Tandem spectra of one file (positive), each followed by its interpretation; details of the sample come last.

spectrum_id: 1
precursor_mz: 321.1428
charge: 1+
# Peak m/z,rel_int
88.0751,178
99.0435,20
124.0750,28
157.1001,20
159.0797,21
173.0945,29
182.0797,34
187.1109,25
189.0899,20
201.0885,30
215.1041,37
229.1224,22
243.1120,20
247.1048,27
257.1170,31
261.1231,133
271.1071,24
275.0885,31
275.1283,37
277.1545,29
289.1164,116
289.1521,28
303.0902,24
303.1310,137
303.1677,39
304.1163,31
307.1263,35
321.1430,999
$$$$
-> The ion is C16H21N2O5+. Confidence 0.97. Retention time: 3.6 min.
Peak assignments: 321.1430 C16H21N2O5+ (precursor) | 307.1263 C15H19N2O5+ | 304.1163 C16H18NO5+ | 289.1164 C15H17N2O4+ | 271.1071 C15H15N2O3+ | 243.1120 C14H15N2O2+ | 189.0899 C12H13O2+ | 187.1109 C13H15O+ | 182.0797 C9H12NO3+ | 173.0945 C12H13O+ | 159.0797 C11H11O+ | 157.1001 C12H13+ | 124.0750 C7H10NO+ | 99.0435 C5H7O2+ | 88.0751 C4H10NO+

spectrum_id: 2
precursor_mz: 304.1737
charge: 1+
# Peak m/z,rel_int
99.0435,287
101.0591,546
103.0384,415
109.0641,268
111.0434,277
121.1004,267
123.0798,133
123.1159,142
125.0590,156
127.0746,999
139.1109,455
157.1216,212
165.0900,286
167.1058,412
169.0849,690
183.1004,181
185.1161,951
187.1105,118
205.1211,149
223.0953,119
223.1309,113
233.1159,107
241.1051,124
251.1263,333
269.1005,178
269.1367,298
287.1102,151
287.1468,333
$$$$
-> The ion is C14H26NO6+. Confidence 1.00. Retention time: 3.6 min.
Peak assignments: 287.1468 C14H23O6+ | 269.1367 C14H21O5+ | 251.1263 C14H19O4+ | 241.1051 C12H17O5+ | 233.1159 C14H17O3+ | 223.1309 C13H19O3+ | 223.0953 C12H15O4+ | 205.1211 C13H17O2+ | 187.1105 C13H15O+ | 185.1161 C10H17O3+ | 183.1004 C10H15O3+ | 169.0849 C9H13O3+ | 167.1058 C10H15O2+ | 165.0900 C10H13O2+ | 157.1216 C9H17O2+ | 139.1109 C9H15O+ | 127.0746 C7H11O2+ | 125.0590 C7H9O2+ | 123.1159 C9H15+ | 123.0798 C8H11O+ | 121.1004 C9H13+ | 111.0434 C6H7O2+ | 109.0641 C7H9O+ | 103.0384 C4H7O3+ | 101.0591 C5H9O2+ | 99.0435 C5H7O2+

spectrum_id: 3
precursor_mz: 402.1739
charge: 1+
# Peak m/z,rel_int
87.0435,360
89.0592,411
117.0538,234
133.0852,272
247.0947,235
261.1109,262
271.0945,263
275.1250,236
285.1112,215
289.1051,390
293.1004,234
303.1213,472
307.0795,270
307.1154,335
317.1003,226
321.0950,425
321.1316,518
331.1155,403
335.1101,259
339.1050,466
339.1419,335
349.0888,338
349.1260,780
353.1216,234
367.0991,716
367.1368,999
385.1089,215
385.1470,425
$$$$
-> Likely formula C18H24O9 ([M+NH4]+, ion C18H28NO9+). Confidence 0.95. Retention time: 3.6 min.
Peak assignments: 385.1470 C18H25O9+ | 367.1368 C18H23O8+ | 353.1216 C17H21O8+ | 349.1260 C18H21O7+ | 339.1419 C17H23O7+ | 339.1050 C16H19O8+ | 335.1101 C17H19O7+ | 331.1155 C18H19O6+ | 321.1316 C17H21O6+ | 321.0950 C16H17O7+ | 317.1003 C17H17O6+ | 307.1154 C16H19O6+ | 307.0795 C15H15O7+ | 303.1213 C17H19O5+ | 293.1004 C15H17O6+ | 289.1051 C16H17O5+ | 285.1112 C17H17O4+ | 271.0945 C16H15O4+ | 261.1109 C15H17O4+ | 133.0852 C6H13O3+ | 117.0538 C5H9O3+ | 89.0592 C4H9O2+ | 87.0435 C4H7O2+

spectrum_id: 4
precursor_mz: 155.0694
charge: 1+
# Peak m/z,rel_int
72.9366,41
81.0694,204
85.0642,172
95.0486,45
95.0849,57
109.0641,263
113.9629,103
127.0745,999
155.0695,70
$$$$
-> The ion is C8H11O3+. Confidence 1.00. Retention time: 3.6 min.
Peak assignments: 155.0695 C8H11O3+ (precursor) | 127.0745 C7H11O2+ | 109.0641 C7H9O+ | 95.0486 C6H7O+ | 85.0642 C5H9O+ | 81.0694 C6H9+

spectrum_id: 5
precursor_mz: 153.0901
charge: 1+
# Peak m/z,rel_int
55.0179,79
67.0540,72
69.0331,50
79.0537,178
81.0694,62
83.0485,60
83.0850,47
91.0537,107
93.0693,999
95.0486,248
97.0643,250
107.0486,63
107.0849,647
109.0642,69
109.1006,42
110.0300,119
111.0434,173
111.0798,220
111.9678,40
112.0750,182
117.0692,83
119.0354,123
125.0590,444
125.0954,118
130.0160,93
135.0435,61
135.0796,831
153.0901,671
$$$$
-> The ion is C9H13O2+. Confidence 1.00. Retention time: 3.6 min.
Peak assignments: 153.0901 C9H13O2+ (precursor) | 135.0796 C9H11O+ | 125.0954 C8H13O+ | 125.0590 C7H9O2+ | 117.0692 C9H9+ | 111.0798 C7H11O+ | 111.0434 C6H7O2+ | 109.1006 C8H13+ | 109.0642 C7H9O+ | 107.0849 C8H11+ | 107.0486 C7H7O+ | 97.0643 C6H9O+ | 95.0486 C6H7O+ | 93.0693 C7H9+ | 91.0537 C7H7+ | 83.0850 C6H11+ | 83.0485 C5H7O+ | 81.0694 C6H9+ | 79.0537 C6H7+ | 69.0331 C4H5O+ | 67.0540 C5H7+ | 55.0179 C3H3O+

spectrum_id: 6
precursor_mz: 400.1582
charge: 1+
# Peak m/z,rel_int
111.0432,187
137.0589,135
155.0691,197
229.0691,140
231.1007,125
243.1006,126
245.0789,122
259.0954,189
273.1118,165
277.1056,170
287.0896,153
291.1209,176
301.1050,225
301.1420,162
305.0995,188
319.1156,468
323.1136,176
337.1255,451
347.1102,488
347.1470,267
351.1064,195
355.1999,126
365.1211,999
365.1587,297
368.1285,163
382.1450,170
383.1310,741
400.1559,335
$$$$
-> The ion is C18H26NO9+. Confidence 1.00. Retention time: 3.6 min.
Peak assignments: 400.1559 C18H26NO9+ (precursor) | 383.1310 C18H23O9+ | 365.1211 C18H21O8+ | 351.1064 C17H19O8+ | 347.1102 C18H19O7+ | 337.1255 C17H21O7+ | 319.1156 C17H19O6+ | 305.0995 C16H17O6+ | 301.1050 C17H17O5+ | 291.1209 C16H19O5+ | 287.0896 C16H15O5+ | 277.1056 C15H17O5+ | 259.0954 C15H15O4+ | 243.1006 C15H15O3+ | 231.1007 C14H15O3+ | 229.0691 C10H13O6+ | 155.0691 C8H11O3+ | 137.0589 C8H9O2+ | 111.0432 C6H7O2+

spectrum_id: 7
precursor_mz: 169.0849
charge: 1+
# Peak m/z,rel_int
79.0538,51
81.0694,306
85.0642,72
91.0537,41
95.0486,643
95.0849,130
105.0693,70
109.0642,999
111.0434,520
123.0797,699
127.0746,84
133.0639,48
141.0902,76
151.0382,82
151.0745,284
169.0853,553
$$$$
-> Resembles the [M+H-H2O]+ spectrum of 3-hydroxy-4,6-nonadienoic acid (CCC=CC=CC(O)CC(=O)O, m/z 153.0910); the precursor differs by +O. (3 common, 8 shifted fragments) That gives C9H13O3+. The formula is firmer than the structure. Co-elutes with scan 2, which gives this ion as a fragment: possibly formed in the source. Retention time: 3.6 min.
Peak assignments: 169.0853 C9H13O3+ (precursor) | 151.0745 C9H11O2+ | 133.0639 C9H9O+ | 127.0746 C7H11O2+ | 123.0797 C8H11O+ | 111.0434 C6H7O2+ | 109.0642 C7H9O+ | 105.0693 C8H9+ | 95.0486 C6H7O+ | 91.0537 C7H7+ | 81.0694 C6H9+ | 79.0538 C6H7+

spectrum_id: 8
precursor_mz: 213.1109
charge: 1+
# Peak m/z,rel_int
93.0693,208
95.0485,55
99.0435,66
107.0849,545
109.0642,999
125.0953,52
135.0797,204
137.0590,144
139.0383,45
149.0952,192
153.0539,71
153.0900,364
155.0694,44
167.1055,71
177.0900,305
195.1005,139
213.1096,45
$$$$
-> The ion is C11H17O4+. Confidence 1.00. Retention time: 3.7 min.
Peak assignments: 213.1096 C11H17O4+ (precursor) | 195.1005 C11H15O3+ | 177.0900 C11H13O2+ | 167.1055 C10H15O2+ | 155.0694 C8H11O3+ | 153.0900 C9H13O2+ | 153.0539 C8H9O3+ | 149.0952 C10H13O+ | 139.0383 C7H7O3+ | 137.0590 C8H9O2+ | 135.0797 C9H11O+ | 125.0953 C8H13O+ | 109.0642 C7H9O+ | 107.0849 C8H11+ | 99.0435 C5H7O2+ | 95.0485 C6H7O+ | 93.0693 C7H9+

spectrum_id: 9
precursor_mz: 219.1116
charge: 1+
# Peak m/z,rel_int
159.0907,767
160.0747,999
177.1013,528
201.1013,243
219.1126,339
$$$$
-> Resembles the [M+H]+ spectrum of C5:0 Serotonin (CCCCC(=O)NCCc1c[nH]c2ccc(O)cc12, m/z 261.1598); the precursor differs by -C3H6. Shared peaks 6, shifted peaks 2. Ion C12H15N2O2+, neutral C12H14N2O2. The link is tentative. Retention time: 3.7 min.
Peak assignments: 219.1126 C12H15N2O2+ (precursor) | 201.1013 C12H13N2O+ | 177.1013 C10H13N2O+ | 160.0747 C10H10NO+ | 159.0907 C10H11N2+

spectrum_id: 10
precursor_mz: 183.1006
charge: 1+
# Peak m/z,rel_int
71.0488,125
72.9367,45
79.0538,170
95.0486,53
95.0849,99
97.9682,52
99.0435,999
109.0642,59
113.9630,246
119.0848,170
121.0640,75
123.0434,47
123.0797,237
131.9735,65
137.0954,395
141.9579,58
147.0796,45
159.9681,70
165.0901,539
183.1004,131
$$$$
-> The ion is C10H15O3+. Confidence 1.00. Retention time: 3.7 min.
Peak assignments: 183.1004 C10H15O3+ (precursor) | 165.0901 C10H13O2+ | 147.0796 C10H11O+ | 137.0954 C9H13O+ | 123.0797 C8H11O+ | 123.0434 C7H7O2+ | 121.0640 C8H9O+ | 119.0848 C9H11+ | 109.0642 C7H9O+ | 99.0435 C5H7O2+ | 95.0849 C7H11+ | 95.0486 C6H7O+ | 79.0538 C6H7+ | 71.0488 C4H7O+

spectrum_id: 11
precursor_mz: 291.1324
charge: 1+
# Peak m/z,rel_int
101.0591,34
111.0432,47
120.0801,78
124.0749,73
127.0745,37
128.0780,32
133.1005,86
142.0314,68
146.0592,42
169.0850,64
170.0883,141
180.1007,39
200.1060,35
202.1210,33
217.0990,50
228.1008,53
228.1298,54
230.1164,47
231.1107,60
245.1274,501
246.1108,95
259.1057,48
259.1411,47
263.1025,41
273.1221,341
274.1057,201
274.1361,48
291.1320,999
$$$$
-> The ion is C15H19N2O4+. Confidence 0.99. Retention time: 3.7 min.
Peak assignments: 291.1320 C15H19N2O4+ (precursor) | 274.1057 C15H16NO4+ | 273.1221 C15H17N2O3+ | 259.1057 C14H15N2O3+ | 246.1108 C14H16NO3+ | 245.1274 C14H17N2O2+ | 231.1107 C13H15N2O2+ | 230.1164 C14H16NO2+ | 228.1008 C14H14NO2+ | 202.1210 C13H16NO+ | 200.1060 C13H14NO+ | 180.1007 C10H14NO2+ | 169.0850 C9H13O3+ | 146.0592 C9H8NO+ | 133.1005 C10H13+ | 127.0745 C7H11O2+ | 124.0749 C7H10NO+ | 120.0801 C8H10N+ | 111.0432 C6H7O2+ | 101.0591 C5H9O2+

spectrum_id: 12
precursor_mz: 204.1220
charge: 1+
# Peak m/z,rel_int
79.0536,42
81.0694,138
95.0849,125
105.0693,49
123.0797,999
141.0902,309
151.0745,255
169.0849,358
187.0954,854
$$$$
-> The ion is C9H18NO4+. Confidence 1.00. Retention time: 3.7 min.
Peak assignments: 187.0954 C9H15O4+ | 169.0849 C9H13O3+ | 151.0745 C9H11O2+ | 141.0902 C8H13O2+ | 123.0797 C8H11O+ | 105.0693 C8H9+ | 95.0849 C7H11+ | 81.0694 C6H9+ | 79.0536 C6H7+

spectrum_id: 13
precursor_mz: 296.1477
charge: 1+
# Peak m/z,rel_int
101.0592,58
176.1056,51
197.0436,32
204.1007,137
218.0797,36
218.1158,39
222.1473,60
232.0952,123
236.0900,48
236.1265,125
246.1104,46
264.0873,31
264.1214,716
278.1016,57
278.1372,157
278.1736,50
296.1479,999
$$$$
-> Likely formula C15H21NO5 ([M+H]+, ion C15H22NO5+). Confidence 0.90. Retention time: 3.7 min.
Peak assignments: 296.1479 C15H22NO5+ (precursor) | 278.1372 C15H20NO4+ | 264.1214 C14H18NO4+ | 246.1104 C14H16NO3+ | 236.1265 C13H18NO3+ | 236.0900 C12H14NO4+ | 232.0952 C13H14NO3+ | 222.1473 C13H20NO2+ | 218.1158 C13H16NO2+ | 218.0797 C12H12NO3+ | 204.1007 C12H14NO2+ | 197.0436 C9H9O5+ | 176.1056 C11H14NO+ | 101.0592 C5H9O2+

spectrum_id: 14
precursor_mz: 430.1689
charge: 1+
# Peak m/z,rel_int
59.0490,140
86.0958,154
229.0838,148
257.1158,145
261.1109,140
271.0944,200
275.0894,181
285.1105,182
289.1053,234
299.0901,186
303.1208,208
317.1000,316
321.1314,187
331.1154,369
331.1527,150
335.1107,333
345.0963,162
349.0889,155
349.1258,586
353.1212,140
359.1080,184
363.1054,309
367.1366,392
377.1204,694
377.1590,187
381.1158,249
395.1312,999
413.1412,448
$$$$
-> Likely formula C19H24O10 ([M+NH4]+, ion C19H28NO10+). Confidence 0.95. Retention time: 3.7 min.
Peak assignments: 413.1412 C19H25O10+ | 395.1312 C19H23O9+ | 381.1158 C18H21O9+ | 377.1204 C19H21O8+ | 367.1366 C18H23O8+ | 363.1054 C18H19O8+ | 353.1212 C17H21O8+ | 349.1258 C18H21O7+ | 349.0889 C17H17O8+ | 335.1107 C17H19O7+ | 331.1154 C18H19O6+ | 321.1314 C17H21O6+ | 317.1000 C17H17O6+ | 303.1208 C17H19O5+ | 299.0901 C17H15O5+ | 289.1053 C16H17O5+ | 285.1105 C17H17O4+ | 271.0944 C16H15O4+ | 261.1109 C15H17O4+ | 257.1158 C16H17O3+ | 229.0838 C14H13O3+ | 59.0490 C3H7O+

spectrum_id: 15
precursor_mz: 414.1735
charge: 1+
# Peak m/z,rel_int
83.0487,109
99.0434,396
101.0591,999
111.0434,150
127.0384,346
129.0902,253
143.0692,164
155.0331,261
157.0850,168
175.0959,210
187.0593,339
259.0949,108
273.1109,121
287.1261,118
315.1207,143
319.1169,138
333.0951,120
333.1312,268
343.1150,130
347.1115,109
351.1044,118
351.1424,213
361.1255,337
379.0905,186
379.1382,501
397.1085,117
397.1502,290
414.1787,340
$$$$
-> Likely formula C19H24O9 ([M+NH4]+, ion C19H28NO9+). Confidence 0.96. Retention time: 3.7 min.
Peak assignments: 361.1255 C19H21O7+ | 351.1424 C18H23O7+ | 351.1044 C17H19O8+ | 347.1115 C18H19O7+ | 343.1150 C19H19O6+ | 333.1312 C18H21O6+ | 333.0951 C17H17O7+ | 315.1207 C18H19O5+ | 287.1261 C17H19O4+ | 273.1109 C16H17O4+ | 187.0593 C8H11O5+ | 175.0959 C8H15O4+ | 157.0850 C8H13O3+ | 155.0331 C7H7O4+ | 143.0692 C7H11O3+ | 129.0902 C7H13O2+ | 127.0384 C6H7O3+ | 111.0434 C6H7O2+ | 101.0591 C5H9O2+ | 99.0434 C5H7O2+ | 83.0487 C5H7O+

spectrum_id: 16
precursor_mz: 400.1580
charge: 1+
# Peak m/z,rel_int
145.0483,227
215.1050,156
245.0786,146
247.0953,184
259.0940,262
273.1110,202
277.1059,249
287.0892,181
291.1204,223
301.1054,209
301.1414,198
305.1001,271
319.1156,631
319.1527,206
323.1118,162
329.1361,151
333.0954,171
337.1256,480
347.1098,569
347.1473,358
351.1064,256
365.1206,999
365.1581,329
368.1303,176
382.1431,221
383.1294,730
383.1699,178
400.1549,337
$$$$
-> Likely formula C18H22O9 ([M+NH4]+, ion C18H26NO9+). Confidence 0.96. Retention time: 3.7 min.
Peak assignments: 400.1549 C18H26NO9+ (precursor) | 365.1206 C18H21O8+ | 351.1064 C17H19O8+ | 347.1098 C18H19O7+ | 337.1256 C17H21O7+ | 333.0954 C17H17O7+ | 319.1156 C17H19O6+ | 305.1001 C16H17O6+ | 301.1054 C17H17O5+ | 291.1204 C16H19O5+ | 287.0892 C16H15O5+ | 277.1059 C15H17O5+ | 273.1110 C16H17O4+ | 259.0940 C15H15O4+ | 247.0953 C14H15O4+ | 215.1050 C14H15O2+ | 145.0483 C6H9O4+

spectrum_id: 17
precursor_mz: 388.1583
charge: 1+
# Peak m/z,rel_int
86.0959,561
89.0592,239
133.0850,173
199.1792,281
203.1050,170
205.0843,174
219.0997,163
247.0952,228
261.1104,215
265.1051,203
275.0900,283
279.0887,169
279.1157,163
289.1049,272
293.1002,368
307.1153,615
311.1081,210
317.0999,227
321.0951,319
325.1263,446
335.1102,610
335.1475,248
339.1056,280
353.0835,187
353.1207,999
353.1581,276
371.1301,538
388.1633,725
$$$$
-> The ion is C17H26NO9+. Class: Prenol lipids. Confidence 1.00. Retention time: 3.7 min.
Peak assignments: 353.1207 C17H21O8+ | 339.1056 C16H19O8+ | 335.1102 C17H19O7+ | 325.1263 C16H21O7+ | 321.0951 C16H17O7+ | 317.0999 C17H17O6+ | 307.1153 C16H19O6+ | 293.1002 C15H17O6+ | 289.1049 C16H17O5+ | 275.0900 C15H15O5+ | 265.1051 C14H17O5+ | 261.1104 C15H17O4+ | 247.0952 C14H15O4+ | 219.0997 C13H15O3+ | 205.0843 C12H13O3+ | 203.1050 C13H15O2+ | 133.0850 C6H13O3+ | 89.0592 C4H9O2+

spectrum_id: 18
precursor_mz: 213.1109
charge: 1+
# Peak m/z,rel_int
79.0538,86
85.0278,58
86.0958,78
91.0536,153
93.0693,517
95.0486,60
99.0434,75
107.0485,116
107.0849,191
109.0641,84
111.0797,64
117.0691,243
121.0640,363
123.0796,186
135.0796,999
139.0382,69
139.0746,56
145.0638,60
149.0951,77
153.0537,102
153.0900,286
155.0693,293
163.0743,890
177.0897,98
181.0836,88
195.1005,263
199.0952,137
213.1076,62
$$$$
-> The ion is C11H17O4+. Confidence 1.00. Retention time: 3.8 min.
Peak assignments: 199.0952 C10H15O4+ | 195.1005 C11H15O3+ | 177.0897 C11H13O2+ | 163.0743 C10H11O2+ | 155.0693 C8H11O3+ | 153.0900 C9H13O2+ | 153.0537 C8H9O3+ | 149.0951 C10H13O+ | 145.0638 C10H9O+ | 139.0746 C8H11O2+ | 139.0382 C7H7O3+ | 135.0796 C9H11O+ | 123.0796 C8H11O+ | 121.0640 C8H9O+ | 117.0691 C9H9+ | 111.0797 C7H11O+ | 109.0641 C7H9O+ | 107.0849 C8H11+ | 107.0485 C7H7O+ | 99.0434 C5H7O2+ | 95.0486 C6H7O+ | 93.0693 C7H9+ | 91.0536 C7H7+ | 85.0278 C4H5O2+ | 79.0538 C6H7+

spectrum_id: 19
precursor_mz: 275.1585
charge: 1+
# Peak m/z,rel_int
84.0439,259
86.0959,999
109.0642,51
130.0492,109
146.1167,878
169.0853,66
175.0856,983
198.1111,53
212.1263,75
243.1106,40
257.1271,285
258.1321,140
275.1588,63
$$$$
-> Likely formula C12H22N2O5 ([M+H]+, ion C12H23N2O5+). Class: Carboxylic acids and derivatives. Confidence 0.95. Retention time: 3.8 min.
Peak assignments: 275.1588 C12H23N2O5+ (precursor) | 212.1263 C11H18NO3+ | 198.1111 C10H16NO3+ | 175.0856 C10H11N2O+ | 169.0853 C9H13O3+ | 146.1167 C7H16NO2+ | 130.0492 C5H8NO3+ | 109.0642 C7H9O+ | 86.0959 C5H12N+ | 84.0439 C4H6NO+

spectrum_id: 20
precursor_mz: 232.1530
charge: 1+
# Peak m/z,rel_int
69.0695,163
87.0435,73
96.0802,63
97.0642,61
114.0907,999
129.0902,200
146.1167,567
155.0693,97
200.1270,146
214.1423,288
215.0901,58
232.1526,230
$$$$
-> The ion is C11H22NO4+. Class: Fatty Acyls. Confidence 1.00. Retention time: 3.8 min.
Peak assignments: 232.1526 C11H22NO4+ (precursor) | 214.1423 C11H20NO3+ | 200.1270 C10H18NO3+ | 155.0693 C8H11O3+ | 146.1167 C7H16NO2+ | 129.0902 C7H13O2+ | 114.0907 C6H12NO+ | 97.0642 C6H9O+ | 96.0802 C6H10N+ | 87.0435 C4H7O2+ | 69.0695 C5H9+

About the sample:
Listed for the study as a whole: environmental samples, Synechococcus
Acquired on: Q Exactive Plus
Study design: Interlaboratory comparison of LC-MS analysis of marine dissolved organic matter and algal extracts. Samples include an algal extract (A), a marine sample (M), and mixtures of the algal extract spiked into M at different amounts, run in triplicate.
Preparation in this study: Solid-phase extraction (PPL) of marine DOM; reversed-phase LC-MS/MS, positive mode, Q Exactive Plus.
Method: positive mode MS2, Q Exactive Plus
Material: marine dissolved organic matter
Data set: DOM Inter-Laboratory-LCMS-2021-Lab030
Repository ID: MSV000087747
